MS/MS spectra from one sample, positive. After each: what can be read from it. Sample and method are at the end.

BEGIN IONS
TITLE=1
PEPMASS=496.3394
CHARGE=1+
57.0702 77 C4H9+
60.0810 175 C3H10N+
62.0603 59 C2H8NO+
71.0730 62
71.0856 44 C5H11+
86.0964 519 C5H12N+
95.0856 30
98.9842 50 H4O4P+
104.1070 988 C5H14NO+
124.9999 284 C2H6O4P+
184.0734 999 C5H15NO4P+
355.3204 221 C22H43O3+
478.3292 82 C24H49NO6P+ (loss of H2O)
496.3397 357 precursor
END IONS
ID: Composition C24H51NO7P+; not identified further. Class: Glycerophospholipids. Eluted at 3.1 min.

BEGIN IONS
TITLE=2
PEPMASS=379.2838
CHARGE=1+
67.0544 518 C5H7+
79.0543 418 C6H7+
81.0699 658 C6H9+
91.0543 538 C7H7+
93.0699 481 C7H9+
95.0856 474 C7H11+
105.0699 473 C8H9+
107.0855 307 C8H11+
119.0856 489 C9H11+
121.1011 389 C9H13+
133.1011 371 C10H13+
269.2264 486 C20H29+
287.2370 892 C20H31O+ (loss of C3H8O3)
379.2877 999 precursor
END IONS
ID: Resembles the [M+H]+ spectrum of MG 18:3 (m/z 353.2686); the precursor differs by +C2H2. Formula C23H38O4, [M+H]+. Treat the relationship as a lead only. Eluted at 3.1 min.

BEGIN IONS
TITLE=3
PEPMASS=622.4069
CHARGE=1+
60.0810 77 C3H10N+
71.0730 39
86.0964 378 C5H12N+
98.9841 36
124.9998 246 C2H6O4P+
184.0733 999 C5H15NO4P+
622.4069 61 precursor
END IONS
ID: Ion C31H61NO9P+, likely [M]+ of C31H61NO9P; structure open. Class: Glycerophospholipids. Eluted at 3.1 min.

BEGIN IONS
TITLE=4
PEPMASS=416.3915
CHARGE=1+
57.0702 135 C4H9+
61.0109 999 C2H5S+
67.0544 148 C5H7+
69.0700 105 C5H9+
81.0699 389 C6H9+
83.0855 98 C6H11+
95.0855 244 C7H11+
97.1012 103 C7H13+
109.1013 127 C8H13+
119.0856 114
351.3620 137 C24H47O+ (loss of CH7NS)
398.3159 111
398.3826 123 C25H52NS+ (loss of H2O)
399.3654 438 C25H51OS+ (loss of NH3)
END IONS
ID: Ion C25H54NOS+, likely [M+H]+ of C25H53NOS; structure open. Eluted at 3.2 min.

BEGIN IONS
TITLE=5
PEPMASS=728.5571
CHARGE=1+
55.0546 267 C4H7+
57.0702 328 C4H9+
67.0544 381 C5H7+
69.0700 327 C5H9+
81.0699 430 C6H9+
83.0855 221 C6H11+
86.0964 668 C5H12N+
95.0855 426 C7H11+
109.1012 187 C8H13+
146.9817 727
184.0733 336 C5H15NO4P+
339.2891 999 C21H39O3+
390.2767 286 C20H41NO4P+
545.4538 239
END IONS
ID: Composition C41H79NO7P+; not identified further. Class: Glycerophospholipids. Eluted at 3.2 min.

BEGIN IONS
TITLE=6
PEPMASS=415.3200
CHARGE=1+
69.0700 210 C5H9+
81.0699 457 C6H9+
93.0699 195 C7H9+
95.0855 417 C7H11+
105.0699 227 C8H9+
107.0855 237 C8H11+
109.1012 211 C8H13+
119.0855 882 C9H11+
145.1012 324
193.1951 259
369.3149 334
379.2992 434
397.3097 999 C27H41O2+ (loss of H2O)
415.3199 415 precursor
END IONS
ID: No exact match. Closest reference: Calcidiol, C=C1CCC(O)CC1=CC=C1CCCC2(C)C1CCC2C(C)CCCC(C)(C)O ([M+H-H2O]+ 383.3308), shifted by +31.9898 (+O2). That gives C27H43O3+. The link is tentative. Eluted at 3.1 min.

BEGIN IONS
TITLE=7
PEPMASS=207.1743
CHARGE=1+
67.0544 280 C5H7+
69.0700 169 C5H9+
79.0543 258 C6H7+
81.0699 379 C6H9+
91.0542 179 C7H7+
93.0699 349 C7H9+
95.0492 193 C6H7O+
95.0855 278 C7H11+
105.0699 160 C8H9+
107.0856 157 C8H11+
115.9640 261
123.0803 323 C8H11O+ (loss of C6H12)
147.1168 161 C11H15+ (loss of C3H8O)
207.1743 999 precursor
END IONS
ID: Formula only (level 4): C14H22O, [M+H]+. Eluted at 3.1 min.

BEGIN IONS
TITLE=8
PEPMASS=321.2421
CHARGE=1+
55.0545 276 C4H7+
67.0544 507 C5H7+
79.0543 373 C6H7+
81.0699 814 C6H9+
91.0542 347 C7H7+
93.0699 570 C7H9+
95.0856 573 C7H11+
105.0699 292 C8H9+
107.0856 339 C8H11+
109.0648 311 C7H9O+
165.1273 477 C11H17O+
289.2160 318 C19H29O2+ (loss of CH4O)
303.2316 532 C20H31O2+ (loss of H2O)
321.2421 999 precursor
END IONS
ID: Ion C20H33O3+, likely [M+H]+ of C20H32O3; structure open. Eluted at 3.1 min.

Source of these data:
Species: Mus musculus
Acquired on: Q Exactive
Preparation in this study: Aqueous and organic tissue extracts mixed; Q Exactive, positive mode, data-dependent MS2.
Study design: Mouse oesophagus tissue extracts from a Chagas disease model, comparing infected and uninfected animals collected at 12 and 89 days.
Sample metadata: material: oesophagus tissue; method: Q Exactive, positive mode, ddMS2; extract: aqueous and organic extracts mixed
Study: Mice GIMap Oesophagus Positive
